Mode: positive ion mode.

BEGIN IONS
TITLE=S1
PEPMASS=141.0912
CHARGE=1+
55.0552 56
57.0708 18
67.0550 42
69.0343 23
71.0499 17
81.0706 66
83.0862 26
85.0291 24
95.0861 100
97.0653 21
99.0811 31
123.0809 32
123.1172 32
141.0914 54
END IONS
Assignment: Ion formula C8H13O2+; adduct and structure open. Retention 16.3 min.
Annotated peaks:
- 141.0914 = C8H13O2+ precursor
- 123.0809 = C8H11O+ (H2O lost)
- 99.0811 = C6H11O+ (C2H2O lost)
- 97.0653 = C6H9O+ (C2H4O lost)
- 95.0861 = C7H11+ (CH2O2 lost)
- 85.0291 = C4H5O2+ (C4H8 lost)
- 83.0862 = C6H11+ (C2H2O2 lost)
- 81.0706 = C6H9+ (C2H4O2 lost)
- 71.0499 = C4H7O+ (C4H6O lost)
- 69.0343 = C4H5O+ (C4H8O lost)
- 67.0550 = C5H7+ (C3H6O2 lost)
- 57.0708 = C4H9+ (C4H4O2 lost)
- 55.0552 = C4H7+ (C4H6O2 lost)

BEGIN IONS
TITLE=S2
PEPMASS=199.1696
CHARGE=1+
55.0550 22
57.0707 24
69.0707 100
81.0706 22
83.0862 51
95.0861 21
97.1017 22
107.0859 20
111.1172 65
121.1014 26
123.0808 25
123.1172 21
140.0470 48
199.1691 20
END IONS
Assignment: Ion formula C12H23O2+; adduct and structure open. Retention 16.3 min.
Annotated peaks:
- 199.1691 = C12H23O2+ precursor
- 123.1172 = C9H15+ (C3H8O2 lost)
- 121.1014 = C9H13+ (C3H10O2 lost)
- 111.1172 = C8H15+ (C4H8O2 lost)
- 107.0859 = C8H11+ (C4H12O2 lost)
- 97.1017 = C7H13+
- 95.0861 = C7H11+
- 83.0862 = C6H11+
- 81.0706 = C6H9+
- 69.0707 = C5H9+
- 57.0707 = C4H9+
- 55.0550 = C4H7+

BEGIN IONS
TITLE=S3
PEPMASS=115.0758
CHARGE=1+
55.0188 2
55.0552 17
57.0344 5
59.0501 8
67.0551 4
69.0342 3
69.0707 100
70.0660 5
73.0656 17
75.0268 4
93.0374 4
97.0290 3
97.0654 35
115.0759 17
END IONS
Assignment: Ion C6H11O2+, likely [M+H]+ of C6H10O2; structure open. Likely class: Lactones. Retention 16.3 min.
Annotated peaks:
- 115.0759 = C6H11O2+ precursor
- 97.0654 = C6H9O+ (H2O lost)
- 73.0656 = C4H9O+ (C2H2O lost)
- 69.0707 = C5H9+ (CH2O2 lost)
- 59.0501 = C3H7O+ (C3H4O lost)
- 57.0344 = C3H5O+ (C3H6O lost)
- 55.0552 = C4H7+ (C2H4O2 lost)

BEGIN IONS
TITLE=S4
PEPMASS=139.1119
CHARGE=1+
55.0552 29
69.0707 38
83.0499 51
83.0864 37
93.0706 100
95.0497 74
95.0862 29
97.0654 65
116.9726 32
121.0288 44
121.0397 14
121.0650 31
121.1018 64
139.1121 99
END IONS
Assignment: Ion formula C9H15O+; adduct and structure open. Retention 16.3 min.
Annotated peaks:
- 139.1121 = C9H15O+ precursor
- 121.1018 = C9H13+ (H2O lost)
- 97.0654 = C6H9O+ (C3H6 lost)
- 95.0862 = C7H11+ (C2H4O lost)
- 95.0497 = C6H7O+ (C3H8 lost)
- 93.0706 = C7H9+ (C2H6O lost)
- 83.0864 = C6H11+ (C3H4O lost)
- 83.0499 = C5H7O+ (C4H8 lost)
- 69.0707 = C5H9+ (C4H6O lost)
- 55.0552 = C4H7+ (C5H8O lost)

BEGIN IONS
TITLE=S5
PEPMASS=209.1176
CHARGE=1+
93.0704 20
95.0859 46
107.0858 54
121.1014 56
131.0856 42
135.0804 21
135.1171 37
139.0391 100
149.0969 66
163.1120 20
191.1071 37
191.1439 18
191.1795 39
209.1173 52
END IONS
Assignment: Ion formula C12H17O3+; adduct and structure open. Retention 16.3 min.
Annotated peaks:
- 209.1173 = C12H17O3+ precursor
- 191.1071 = C12H15O2+ (H2O lost)
- 163.1120 = C11H15O+ (CH2O2 lost)
- 149.0969 = C10H13O+ (C2H4O2 lost)
- 139.0391 = C7H7O3+ (C5H10 lost)
- 135.1171 = C10H15+ (C2H2O3 lost)
- 135.0804 = C9H11O+ (C3H6O2 lost)
- 131.0856 = C10H11+ (C2H6O3 lost)
- 121.1014 = C9H13+ (C3H4O3 lost)
- 107.0858 = C8H11+
- 95.0859 = C7H11+
- 93.0704 = C7H9+

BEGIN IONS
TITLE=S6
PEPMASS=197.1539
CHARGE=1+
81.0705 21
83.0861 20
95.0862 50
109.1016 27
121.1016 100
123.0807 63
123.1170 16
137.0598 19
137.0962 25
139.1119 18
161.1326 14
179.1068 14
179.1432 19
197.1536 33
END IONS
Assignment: Ion formula C12H21O2+; adduct and structure open. Retention 16.3 min.
Annotated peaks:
- 197.1536 = C12H21O2+ precursor
- 179.1432 = C12H19O+ (H2O lost)
- 161.1326 = C12H17+ (2 H2O lost)
- 139.1119 = C9H15O+ (C3H6O lost)
- 137.0962 = C9H13O+ (C3H8O lost)
- 123.1170 = C9H15+ (C3H6O2 lost)
- 123.0807 = C8H11O+ (C4H10O lost)
- 121.1016 = C9H13+ (C3H8O2 lost)
- 109.1016 = C8H13+ (C4H8O2 lost)
- 95.0862 = C7H11+
- 83.0861 = C6H11+
- 81.0705 = C6H9+

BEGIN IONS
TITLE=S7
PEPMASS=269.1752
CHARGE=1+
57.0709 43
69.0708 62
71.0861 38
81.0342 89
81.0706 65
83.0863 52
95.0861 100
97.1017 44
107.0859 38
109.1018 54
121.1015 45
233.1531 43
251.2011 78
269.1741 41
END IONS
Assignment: Ion formula C15H25O4+; adduct and structure open. Retention 16.3 min.
Annotated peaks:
- 269.1741 = C15H25O4+ precursor
- 121.1015 = C9H13+
- 109.1018 = C8H13+
- 107.0859 = C8H11+
- 97.1017 = C7H13+
- 95.0861 = C7H11+
- 83.0863 = C6H11+
- 81.0706 = C6H9+
- 81.0342 = C5H5O+
- 71.0861 = C5H11+
- 69.0708 = C5H9+
- 57.0709 = C4H9+

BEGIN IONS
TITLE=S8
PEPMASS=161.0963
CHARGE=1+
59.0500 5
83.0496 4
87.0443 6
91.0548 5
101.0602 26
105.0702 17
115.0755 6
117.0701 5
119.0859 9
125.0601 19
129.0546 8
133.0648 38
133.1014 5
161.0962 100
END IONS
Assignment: Ion formula C11H13O+; adduct and structure open. Retention 16.3 min.
Annotated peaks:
- 161.0962 = C11H13O+ precursor
- 133.1014 = C10H13+ (CO lost)
- 133.0648 = C9H9O+ (C2H4 lost)
- 119.0859 = C9H11+ (C2H2O lost)
- 117.0701 = C9H9+ (C2H4O lost)
- 105.0702 = C8H9+ (C3H4O lost)
- 91.0548 = C7H7+ (C4H6O lost)
- 83.0496 = C5H7O+ (C6H6 lost)
- 59.0500 = C3H7O+
Possible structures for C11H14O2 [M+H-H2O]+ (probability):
- 3-(4-ethylphenyl)propanoic Acid, CCc1ccc(CCC(=O)O)cc1 (11%)
- Ethyl 3-phenylpropionate, CCOC(=O)CCc1ccccc1 (4%)
- something else (85%)

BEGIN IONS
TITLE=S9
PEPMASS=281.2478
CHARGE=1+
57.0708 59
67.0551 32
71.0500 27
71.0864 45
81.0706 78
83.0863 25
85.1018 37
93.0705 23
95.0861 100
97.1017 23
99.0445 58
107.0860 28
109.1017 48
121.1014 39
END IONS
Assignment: Ion formula C18H33O2+; adduct and structure open. Retention 16.3 min.
Annotated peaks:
- 121.1014 = C9H13+
- 109.1017 = C8H13+
- 107.0860 = C8H11+
- 99.0445 = C5H7O2+
- 97.1017 = C7H13+
- 95.0861 = C7H11+
- 93.0705 = C7H9+
- 85.1018 = C6H13+
- 83.0863 = C6H11+
- 81.0706 = C6H9+
- 71.0864 = C5H11+
- 71.0500 = C4H7O+
- 67.0551 = C5H7+
- 57.0708 = C4H9+
Possible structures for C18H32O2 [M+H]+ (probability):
- octadec-9-ene-2,5-dione, CCCCCCCCC=CCCCC(=O)CCC(C)=O (6%)
- something else (94%)

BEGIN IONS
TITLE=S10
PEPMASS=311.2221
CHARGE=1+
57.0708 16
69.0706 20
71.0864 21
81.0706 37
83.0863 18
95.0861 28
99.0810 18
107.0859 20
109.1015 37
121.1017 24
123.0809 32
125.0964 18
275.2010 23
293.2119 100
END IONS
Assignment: Ion formula C18H31O4+; adduct and structure open. Retention 16.3 min.
Annotated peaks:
- 293.2119 = C18H29O3+ (H2O lost)
- 275.2010 = C18H27O2+ (2 H2O lost)
- 125.0964 = C8H13O+
- 123.0809 = C8H11O+
- 121.1017 = C9H13+
- 109.1015 = C8H13+
- 107.0859 = C8H11+
- 99.0810 = C6H11O+
- 95.0861 = C7H11+
- 83.0863 = C6H11+
- 81.0706 = C6H9+
- 71.0864 = C5H11+
- 69.0706 = C5H9+
- 57.0708 = C4H9+

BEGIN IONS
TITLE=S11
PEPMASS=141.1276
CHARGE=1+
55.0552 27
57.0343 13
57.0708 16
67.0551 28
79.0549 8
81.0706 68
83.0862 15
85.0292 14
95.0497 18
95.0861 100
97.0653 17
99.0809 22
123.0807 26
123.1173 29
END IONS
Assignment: Ion formula C9H17O+; adduct and structure open. Retention 16.3 min.
Annotated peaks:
- 123.1173 = C9H15+ (H2O lost)
- 99.0809 = C6H11O+ (C3H6 lost)
- 97.0653 = C6H9O+ (C3H8 lost)
- 95.0861 = C7H11+ (C2H6O lost)
- 83.0862 = C6H11+ (C3H6O lost)
- 81.0706 = C6H9+ (C3H8O lost)
- 79.0549 = C6H7+ (C3H10O lost)
- 67.0551 = C5H7+ (C4H10O lost)
- 57.0708 = C4H9+ (C5H8O lost)
- 57.0343 = C3H5O+ (C6H12 lost)
- 55.0552 = C4H7+ (C5H10O lost)

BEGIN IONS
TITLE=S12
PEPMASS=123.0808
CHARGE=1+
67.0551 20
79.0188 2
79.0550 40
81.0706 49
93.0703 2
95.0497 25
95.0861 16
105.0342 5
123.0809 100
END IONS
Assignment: Ion C8H11O+, likely [M+H]+ of C8H10O; structure open. Retention 16.4 min.
Annotated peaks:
- 123.0809 = C8H11O+ precursor
- 95.0861 = C7H11+ (CO lost)
- 95.0497 = C6H7O+ (C2H4 lost)
- 93.0703 = C7H9+ (CH2O lost)
- 81.0706 = C6H9+ (C2H2O lost)
- 79.0550 = C6H7+ (C2H4O lost)
- 79.0188 = C5H3O+ (C3H8 lost)
- 67.0551 = C5H7+ (C3H4O lost)
Possible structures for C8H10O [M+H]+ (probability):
- 4-Ethylphenol, CCc1ccc(O)cc1 (14%)
- 1-Phenylethanol, CC(O)c1ccccc1 (7%)
- 2-Ethylphenol, CCc1ccccc1O (4%)
- 2-Methylbenzyl alcohol, Cc1ccccc1CO (3%)
- something else (72%)

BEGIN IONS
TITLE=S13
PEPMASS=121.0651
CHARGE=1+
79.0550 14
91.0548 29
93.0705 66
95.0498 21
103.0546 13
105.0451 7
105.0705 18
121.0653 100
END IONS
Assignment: Ion formula C8H9O+; adduct and structure open. Retention 16.4 min.
Annotated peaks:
- 121.0653 = C8H9O+ precursor
- 103.0546 = C8H7+ (H2O lost)
- 95.0498 = C6H7O+ (C2H2 lost)
- 93.0705 = C7H9+ (CO lost)
- 91.0548 = C7H7+ (CH2O lost)
- 79.0550 = C6H7+ (C2H2O lost)

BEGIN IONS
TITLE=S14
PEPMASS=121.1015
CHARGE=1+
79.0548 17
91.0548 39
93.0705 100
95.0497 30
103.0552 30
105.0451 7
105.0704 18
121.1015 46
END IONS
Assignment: Ion formula C9H13+; adduct and structure open. Retention 16.4 min.
Annotated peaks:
- 121.1015 = C9H13+ precursor
- 105.0704 = C8H9+ (CH4 lost)
- 93.0705 = C7H9+ (C2H4 lost)
- 91.0548 = C7H7+ (C2H6 lost)
- 79.0548 = C6H7+ (C3H6 lost)
Possible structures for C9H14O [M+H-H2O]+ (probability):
- 2-methylocta-3,5,7-trien-2-ol, C=CC=CC=CC(C)(C)O (6%)
- nona-3,5,7-trien-2-ol, CC=CC=CC=CC(C)O (6%)
- 2,6-dimethylhept-5-en-3-yn-2-ol, CC(C)=CC#CC(C)(C)O (4%)
- something else (84%)

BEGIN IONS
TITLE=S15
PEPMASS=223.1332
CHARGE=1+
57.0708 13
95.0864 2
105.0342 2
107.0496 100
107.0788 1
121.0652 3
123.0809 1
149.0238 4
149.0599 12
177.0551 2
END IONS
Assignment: Ion C13H19O3+, likely [M+H]+ of C13H18O3; structure open. Retention 16.4 min.
Annotated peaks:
- 149.0599 = C9H9O2+ (C4H10O lost)
- 107.0496 = C7H7O+
- 57.0708 = C4H9+
Possible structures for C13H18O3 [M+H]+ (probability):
- 2-methylpropyl 3-(4-hydroxyphenyl)propanoate, CC(C)COC(=O)CCc1ccc(O)cc1 (19%)
- something else (81%)

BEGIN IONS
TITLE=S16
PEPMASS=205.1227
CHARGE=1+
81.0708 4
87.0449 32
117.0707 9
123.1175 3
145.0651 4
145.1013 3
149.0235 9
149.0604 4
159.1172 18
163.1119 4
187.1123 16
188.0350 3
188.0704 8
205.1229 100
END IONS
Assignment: Ion formula C13H17O2+; adduct and structure open. Retention 16.4 min.
Annotated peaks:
- 205.1229 = C13H17O2+ precursor
- 187.1123 = C13H15O+ (H2O lost)
- 163.1119 = C11H15O+ (C2H2O lost)
- 159.1172 = C12H15+ (CH2O2 lost)
- 149.0604 = C9H9O2+ (C4H8 lost)
- 145.1013 = C11H13+ (C2H4O2 lost)
- 145.0651 = C10H9O+ (C3H8O lost)
- 123.1175 = C9H15+ (C4H2O2 lost)
- 117.0707 = C9H9+ (C4H8O2 lost)
- 87.0449 = C4H7O2+
- 81.0708 = C6H9+

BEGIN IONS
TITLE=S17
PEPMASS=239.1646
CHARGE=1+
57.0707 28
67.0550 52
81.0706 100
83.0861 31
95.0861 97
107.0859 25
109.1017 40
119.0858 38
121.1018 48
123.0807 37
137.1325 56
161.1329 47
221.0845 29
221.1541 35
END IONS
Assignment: Ion formula C14H23O3+; adduct and structure open. Retention 16.4 min.
Annotated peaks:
- 221.1541 = C14H21O2+ (H2O lost)
- 161.1329 = C12H17+ (C2H6O3 lost)
- 137.1325 = C10H17+
- 123.0807 = C8H11O+
- 121.1018 = C9H13+
- 119.0858 = C9H11+
- 109.1017 = C8H13+
- 107.0859 = C8H11+
- 95.0861 = C7H11+
- 83.0861 = C6H11+
- 81.0706 = C6H9+
- 67.0550 = C5H7+
- 57.0707 = C4H9+
Possible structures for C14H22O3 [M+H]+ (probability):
- geranyl acetoacetate, CC(=O)CC(=O)OCC=C(C)CCC=C(C)C (17%)
- 7,11-dimethyl-3-oxododeca-6,10-dienoic acid, CC(C)=CCCC(C)=CCCC(=O)CC(=O)O (5%)
- something else (78%)

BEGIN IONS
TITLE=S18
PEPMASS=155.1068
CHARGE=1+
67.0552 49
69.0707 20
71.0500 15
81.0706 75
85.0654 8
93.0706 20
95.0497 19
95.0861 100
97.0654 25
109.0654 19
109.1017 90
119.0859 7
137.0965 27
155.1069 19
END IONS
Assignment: Ion C9H15O2+, likely [M+H]+ of C9H14O2; structure open. Retention 16.4 min.
Annotated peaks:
- 155.1069 = C9H15O2+ precursor
- 137.0965 = C9H13O+ (H2O lost)
- 119.0859 = C9H11+ (2 H2O lost)
- 109.1017 = C8H13+ (CH2O2 lost)
- 109.0654 = C7H9O+ (C2H6O lost)
- 97.0654 = C6H9O+ (C3H6O lost)
- 95.0861 = C7H11+ (C2H4O2 lost)
- 95.0497 = C6H7O+ (C3H8O lost)
- 93.0706 = C7H9+ (C2H6O2 lost)
- 85.0654 = C5H9O+ (C4H6O lost)
- 81.0706 = C6H9+ (C3H6O2 lost)
- 71.0500 = C4H7O+ (C5H8O lost)
- 69.0707 = C5H9+ (C4H6O2 lost)
- 67.0552 = C5H7+ (C4H8O2 lost)
Possible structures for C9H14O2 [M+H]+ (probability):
- 5-pent-1-enyloxolan-2-one, CCCC=CC1CCC(=O)O1 (21%)
- something else (79%)

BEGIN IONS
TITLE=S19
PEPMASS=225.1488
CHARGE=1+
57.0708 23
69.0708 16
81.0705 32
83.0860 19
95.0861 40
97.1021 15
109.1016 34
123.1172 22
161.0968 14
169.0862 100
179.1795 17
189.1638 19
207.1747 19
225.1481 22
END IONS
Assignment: Ion C13H21O3+, likely [M+H]+ of C13H20O3; structure open. Retention 16.4 min.
Annotated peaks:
- 225.1481 = C13H21O3+ precursor
- 169.0862 = C9H13O3+ (C4H8 lost)
- 161.0968 = C11H13O+ (C2H8O2 lost)
- 123.1172 = C9H15+
- 109.1016 = C8H13+
- 97.1021 = C7H13+
- 95.0861 = C7H11+
- 83.0860 = C6H11+
- 81.0705 = C6H9+
- 69.0708 = C5H9+
- 57.0708 = C4H9+

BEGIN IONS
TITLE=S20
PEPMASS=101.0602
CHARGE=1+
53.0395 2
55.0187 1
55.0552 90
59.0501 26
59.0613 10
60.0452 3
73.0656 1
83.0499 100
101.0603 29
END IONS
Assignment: Ion formula C5H9O2+; adduct and structure open. Likely class: Lactones. Retention 16.5 min.
Annotated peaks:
- 101.0603 = C5H9O2+ precursor
- 83.0499 = C5H7O+ (H2O lost)
- 59.0501 = C3H7O+ (C2H2O lost)
- 55.0552 = C4H7+ (CH2O2 lost)

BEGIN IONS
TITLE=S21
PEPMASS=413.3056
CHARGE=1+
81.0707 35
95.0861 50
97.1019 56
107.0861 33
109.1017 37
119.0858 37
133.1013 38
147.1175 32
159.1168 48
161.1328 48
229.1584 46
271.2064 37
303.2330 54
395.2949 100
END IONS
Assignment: Ion formula C27H41O3+; adduct and structure open. Retention 16.5 min.
Annotated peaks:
- 395.2949 = C27H39O2+ (H2O lost)
- 303.2330 = C20H31O2+
- 271.2064 = C19H27O+
- 229.1584 = C16H21O+
- 161.1328 = C12H17+
- 159.1168 = C12H15+
- 147.1175 = C11H15+
- 133.1013 = C10H13+
- 119.0858 = C9H11+
- 109.1017 = C8H13+
- 107.0861 = C8H11+
- 97.1019 = C7H13+
- 95.0861 = C7H11+
- 81.0707 = C6H9+

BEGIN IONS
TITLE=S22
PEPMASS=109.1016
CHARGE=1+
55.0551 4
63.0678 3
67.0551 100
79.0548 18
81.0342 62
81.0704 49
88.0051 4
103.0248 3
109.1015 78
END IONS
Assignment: Ion formula C8H13+; adduct and structure open. Retention 16.5 min.
Annotated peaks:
- 109.1015 = C8H13+ precursor
- 81.0704 = C6H9+ (C2H4 lost)
- 79.0548 = C6H7+ (C2H6 lost)
- 67.0551 = C5H7+ (C3H6 lost)
- 55.0551 = C4H7+ (C4H6 lost)

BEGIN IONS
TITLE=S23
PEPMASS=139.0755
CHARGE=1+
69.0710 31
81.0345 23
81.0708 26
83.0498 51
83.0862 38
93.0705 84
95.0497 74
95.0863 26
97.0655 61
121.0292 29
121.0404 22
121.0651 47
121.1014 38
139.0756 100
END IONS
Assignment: Ion C8H11O2+, likely [M+H]+ of C8H10O2; structure open. Retention 16.5 min.
Annotated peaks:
- 139.0756 = C8H11O2+ precursor
- 121.0651 = C8H9O+ (H2O lost)
- 97.0655 = C6H9O+ (C2H2O lost)
- 95.0863 = C7H11+ (CO2 lost)
- 95.0497 = C6H7O+ (C2H4O lost)
- 93.0705 = C7H9+ (CH2O2 lost)
- 83.0862 = C6H11+ (C2O2 lost)
- 83.0498 = C5H7O+ (C3H4O lost)
- 81.0708 = C6H9+ (C2H2O2 lost)
- 81.0345 = C5H5O+ (C3H6O lost)
- 69.0710 = C5H9+ (C3H2O2 lost)

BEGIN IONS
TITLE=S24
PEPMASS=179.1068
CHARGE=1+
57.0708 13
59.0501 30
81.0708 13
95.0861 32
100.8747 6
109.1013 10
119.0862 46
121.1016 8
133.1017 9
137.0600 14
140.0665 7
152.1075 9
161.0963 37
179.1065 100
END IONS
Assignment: Ion formula C11H15O2+; adduct and structure open. Retention 16.5 min.
Annotated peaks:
- 179.1065 = C11H15O2+ precursor
- 161.0963 = C11H13O+ (H2O lost)
- 137.0600 = C8H9O2+ (C3H6 lost)
- 133.1017 = C10H13+ (CH2O2 lost)
- 121.1016 = C9H13+ (C2H2O2 lost)
- 119.0862 = C9H11+ (C2H4O2 lost)
- 109.1013 = C8H13+ (C3H2O2 lost)
- 95.0861 = C7H11+ (C4H4O2 lost)
- 81.0708 = C6H9+ (C5H6O2 lost)
- 59.0501 = C3H7O+
- 57.0708 = C4H9+

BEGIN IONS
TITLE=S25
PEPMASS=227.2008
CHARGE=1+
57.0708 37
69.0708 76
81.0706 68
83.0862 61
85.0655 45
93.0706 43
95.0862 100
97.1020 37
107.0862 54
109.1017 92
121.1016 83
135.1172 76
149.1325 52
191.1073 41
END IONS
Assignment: Ion C14H27O2+, likely [M+H]+ of C14H26O2; structure open. Retention 16.5 min.
Annotated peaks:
- 149.1325 = C11H17+ (C3H10O2 lost)
- 121.1016 = C9H13+
- 109.1017 = C8H13+
- 107.0862 = C8H11+
- 97.1020 = C7H13+
- 95.0862 = C7H11+
- 93.0706 = C7H9+
- 85.0655 = C5H9O+
- 83.0862 = C6H11+
- 81.0706 = C6H9+
- 69.0708 = C5H9+
- 57.0708 = C4H9+

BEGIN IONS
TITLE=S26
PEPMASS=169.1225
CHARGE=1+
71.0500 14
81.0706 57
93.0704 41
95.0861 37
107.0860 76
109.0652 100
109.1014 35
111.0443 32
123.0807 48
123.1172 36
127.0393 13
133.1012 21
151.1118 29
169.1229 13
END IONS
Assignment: Ion C10H17O2+, likely [M+H]+ of C10H16O2; structure open. Retention 16.5 min.
Annotated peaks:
- 169.1229 = C10H17O2+ precursor
- 151.1118 = C10H15O+ (H2O lost)
- 133.1012 = C10H13+ (2 H2O lost)
- 123.1172 = C9H15+ (CH2O2 lost)
- 123.0807 = C8H11O+ (C2H6O lost)
- 111.0443 = C6H7O2+ (C4H10 lost)
- 109.1014 = C8H13+ (C2H4O2 lost)
- 109.0652 = C7H9O+ (C3H8O lost)
- 107.0860 = C8H11+ (C2H6O2 lost)
- 95.0861 = C7H11+ (C3H6O2 lost)
- 93.0704 = C7H9+ (C3H8O2 lost)
- 81.0706 = C6H9+ (C4H8O2 lost)
- 71.0500 = C4H7O+ (C6H10O lost)
Possible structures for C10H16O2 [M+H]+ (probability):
- diosphenol, CC1=C(O)C(=O)C(C(C)C)CC1 (11%)
- Geranic acid, CC(C)=CCCC(C)=CC(=O)O (5%)
- Massoia lactone, CCCCCC1CC=CC(=O)O1 (4%)
- something else (80%)

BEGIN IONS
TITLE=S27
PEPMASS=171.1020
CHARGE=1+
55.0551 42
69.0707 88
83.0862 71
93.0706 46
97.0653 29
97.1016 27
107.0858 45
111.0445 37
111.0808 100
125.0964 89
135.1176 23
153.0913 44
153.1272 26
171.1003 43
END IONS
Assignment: Ion C9H15O3+, likely [M+H]+ of C9H14O3; structure open. Retention 16.5 min.
Annotated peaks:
- 171.1003 = C9H15O3+ precursor
- 153.0913 = C9H13O2+ (H2O lost)
- 125.0964 = C8H13O+ (CH2O2 lost)
- 111.0808 = C7H11O+ (C2H4O2 lost)
- 111.0445 = C6H7O2+ (C3H8O lost)
- 107.0858 = C8H11+ (CH2O2 + H2O lost)
- 97.1016 = C7H13+ (C2H2O3 lost)
- 97.0653 = C6H9O+ (C3H6O2 lost)
- 93.0706 = C7H9+ (C2H6O3 lost)
- 83.0862 = C6H11+ (C3H4O3 lost)
- 69.0707 = C5H9+
- 55.0551 = C4H7+
Possible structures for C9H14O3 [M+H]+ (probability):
- 4-hydroxybut-2-enyl 2-methylbut-2-enoate, CC=C(C)C(=O)OCC=CCO (18%)
- [(Z)-hex-2-enyl] 2-oxopropanoate, CCCC=CCOC(=O)C(C)=O (4%)
- something else (78%)

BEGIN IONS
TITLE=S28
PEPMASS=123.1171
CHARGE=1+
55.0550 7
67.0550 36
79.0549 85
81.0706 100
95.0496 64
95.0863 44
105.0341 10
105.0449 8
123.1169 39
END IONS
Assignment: Ion formula C9H15+; adduct and structure open. Retention 16.5 min.
Annotated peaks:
- 123.1169 = C9H15+ precursor
- 95.0863 = C7H11+ (C2H4 lost)
- 81.0706 = C6H9+ (C3H6 lost)
- 79.0549 = C6H7+ (C3H8 lost)
- 67.0550 = C5H7+ (C4H8 lost)
- 55.0550 = C4H7+ (C5H8 lost)

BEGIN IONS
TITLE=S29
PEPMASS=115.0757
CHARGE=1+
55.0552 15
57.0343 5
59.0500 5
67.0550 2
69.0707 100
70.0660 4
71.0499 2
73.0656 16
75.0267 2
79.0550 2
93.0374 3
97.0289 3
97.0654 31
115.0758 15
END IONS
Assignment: Ion C6H11O2+, likely [M+H]+ of C6H10O2; structure open. Retention 16.5 min.
Annotated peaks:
- 115.0758 = C6H11O2+ precursor
- 97.0654 = C6H9O+ (H2O lost)
- 73.0656 = C4H9O+ (C2H2O lost)
- 69.0707 = C5H9+ (CH2O2 lost)
- 59.0500 = C3H7O+ (C3H4O lost)
- 57.0343 = C3H5O+ (C3H6O lost)
- 55.0552 = C4H7+ (C2H4O2 lost)

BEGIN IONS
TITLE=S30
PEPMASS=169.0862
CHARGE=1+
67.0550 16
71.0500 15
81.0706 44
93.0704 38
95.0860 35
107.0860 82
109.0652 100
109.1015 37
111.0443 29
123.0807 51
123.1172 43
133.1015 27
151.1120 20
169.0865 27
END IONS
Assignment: Ion formula C9H13O3+; adduct and structure open. Retention 16.5 min.
Annotated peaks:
- 169.0865 = C9H13O3+ precursor
- 123.0807 = C8H11O+ (CH2O2 lost)
- 111.0443 = C6H7O2+ (C3H6O lost)
- 109.0652 = C7H9O+ (C2H4O2 lost)
- 107.0860 = C8H11+ (CH2O3 lost)
- 95.0860 = C7H11+ (C2H2O3 lost)
- 93.0704 = C7H9+ (C2H4O3 lost)
- 81.0706 = C6H9+ (C3H4O3 lost)
- 71.0500 = C4H7O+ (C5H6O2 lost)
- 67.0550 = C5H7+

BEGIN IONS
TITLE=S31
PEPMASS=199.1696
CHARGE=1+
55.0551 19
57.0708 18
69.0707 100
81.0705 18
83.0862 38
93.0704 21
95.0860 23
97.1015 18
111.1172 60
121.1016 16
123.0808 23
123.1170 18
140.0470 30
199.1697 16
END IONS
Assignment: Ion formula C12H23O2+; adduct and structure open. Retention 16.6 min.
Annotated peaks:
- 199.1697 = C12H23O2+ precursor
- 123.1170 = C9H15+ (C3H8O2 lost)
- 121.1016 = C9H13+ (C3H10O2 lost)
- 111.1172 = C8H15+ (C4H8O2 lost)
- 97.1015 = C7H13+
- 95.0860 = C7H11+
- 93.0704 = C7H9+
- 83.0862 = C6H11+
- 81.0705 = C6H9+
- 69.0707 = C5H9+
- 57.0708 = C4H9+
- 55.0551 = C4H7+

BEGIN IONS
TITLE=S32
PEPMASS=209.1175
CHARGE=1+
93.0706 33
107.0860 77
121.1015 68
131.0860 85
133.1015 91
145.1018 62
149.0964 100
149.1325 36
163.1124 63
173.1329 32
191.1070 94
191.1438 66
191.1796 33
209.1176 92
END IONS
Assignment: Ion formula C12H17O3+; adduct and structure open. Retention 16.6 min.
Annotated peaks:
- 209.1176 = C12H17O3+ precursor
- 191.1070 = C12H15O2+ (H2O lost)
- 163.1124 = C11H15O+ (CH2O2 lost)
- 149.0964 = C10H13O+ (C2H4O2 lost)
- 145.1018 = C11H13+ (CH2O2 + H2O lost)
- 133.1015 = C10H13+ (C2H4O3 lost)
- 131.0860 = C10H11+ (C2H6O3 lost)
- 121.1015 = C9H13+ (C3H4O3 lost)
- 107.0860 = C8H11+
- 93.0706 = C7H9+

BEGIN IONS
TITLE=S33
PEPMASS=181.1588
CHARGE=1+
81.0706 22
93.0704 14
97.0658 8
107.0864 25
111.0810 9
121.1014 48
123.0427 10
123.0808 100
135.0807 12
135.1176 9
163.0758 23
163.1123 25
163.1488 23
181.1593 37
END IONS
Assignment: Ion formula C12H21O+; adduct and structure open. Retention 16.6 min.
Annotated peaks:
- 181.1593 = C12H21O+ precursor
- 163.1488 = C12H19+ (H2O lost)
- 135.1176 = C10H15+ (C2H6O lost)
- 123.0808 = C8H11O+ (C4H10 lost)
- 121.1014 = C9H13+ (C3H8O lost)
- 111.0810 = C7H11O+ (C5H10 lost)
- 107.0864 = C8H11+ (C4H10O lost)
- 97.0658 = C6H9O+ (C6H12 lost)
- 93.0704 = C7H9+ (C5H12O lost)
- 81.0706 = C6H9+

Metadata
Sample origin: Mus musculus
Instrument: Q-Exactive
Study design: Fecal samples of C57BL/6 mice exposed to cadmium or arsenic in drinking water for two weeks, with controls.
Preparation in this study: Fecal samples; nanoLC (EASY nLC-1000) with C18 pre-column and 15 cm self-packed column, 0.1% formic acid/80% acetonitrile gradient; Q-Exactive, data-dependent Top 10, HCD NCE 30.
Run details: material: feces; strain: C57BL/6; method: nanoLC Q-Exactive positive DDA; medium: drinking water; time: 2 weeks exposure
Dataset: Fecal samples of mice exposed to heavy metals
